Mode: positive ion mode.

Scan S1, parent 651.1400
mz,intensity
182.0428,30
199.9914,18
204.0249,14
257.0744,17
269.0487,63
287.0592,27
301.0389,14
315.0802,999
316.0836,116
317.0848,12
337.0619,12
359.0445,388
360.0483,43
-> Unknown. Retention 0.4 min.

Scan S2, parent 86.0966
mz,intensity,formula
53.0028,50,
56.0500,59,C3H6N+
56.9653,57,
57.0578,198,
58.0657,89,C3H8N+
67.0546,24,
69.0703,860,C5H9+
70.0655,29,
70.0736,54,
71.0733,22,
86.0966,999,C5H12N+ (precursor)
-> Ion formula C5H12N+; adduct and structure open. Retention 0.4 min.

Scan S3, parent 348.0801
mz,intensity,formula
80.9481,26,
82.9451,35,
86.0966,128,
96.9220,135,
104.1072,744,
105.1106,40,
135.0033,18,
162.0504,23,
164.9209,27,
164.9304,24,
169.9862,34,
186.9126,23,
198.9751,116,
221.0189,990,C10H6FN2OS+
222.0222,63,
244.8709,38,
280.0925,999,
281.0959,104,
-> Best formula C16H14FN3O3S as [M+H]+; not identified further. Retention 0.3 min.

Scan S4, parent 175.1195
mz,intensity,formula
60.0561,716,
70.0655,999,C4H8N+
71.0688,44,
72.0811,65,C4H10N+
84.9599,379,
102.9705,67,
112.0872,85,C5H10N3+
113.0712,66,C5H9N2O+
116.0710,658,C5H10NO2+
130.0980,264,C5H12N3O+
134.0193,152,
135.0034,573,
136.0487,108,
143.9973,46,
157.1086,51,C6H13N4O+
158.0926,231,C6H12N3O2+
159.0766,96,
175.1194,821,C6H15N4O2+ (precursor)
-> C6H14N4O2, [M+H]+: Arginine or an isomer (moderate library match). N=C(N)NCCCC(N)C(=O)O. Retention 0.3 min.

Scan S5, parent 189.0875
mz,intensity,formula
56.0500,196,C3H6N+
58.0656,113,C3H8N+
70.0655,41,C4H8N+
74.0603,22,
84.0684,14,
84.0809,14,
88.0394,15,
90.0551,16,
102.0552,999,C4H8NO2+
103.0585,47,
114.0553,38,
116.0709,24,
130.0742,36,
132.0660,32,
143.0819,70,C6H11N2O2+
145.0975,21,
160.0606,24,
189.0876,161,C7H13N2O4+ (precursor)
-> Ion formula C7H13N2O4+; adduct and structure open. May be an in-source fragment. Retention 0.4 min.

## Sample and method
Organism: Mus musculus
Acquired on: Q Exactive
Preparation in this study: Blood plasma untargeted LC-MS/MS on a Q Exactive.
Run details: material: blood plasma; time: 10 weeks
Study: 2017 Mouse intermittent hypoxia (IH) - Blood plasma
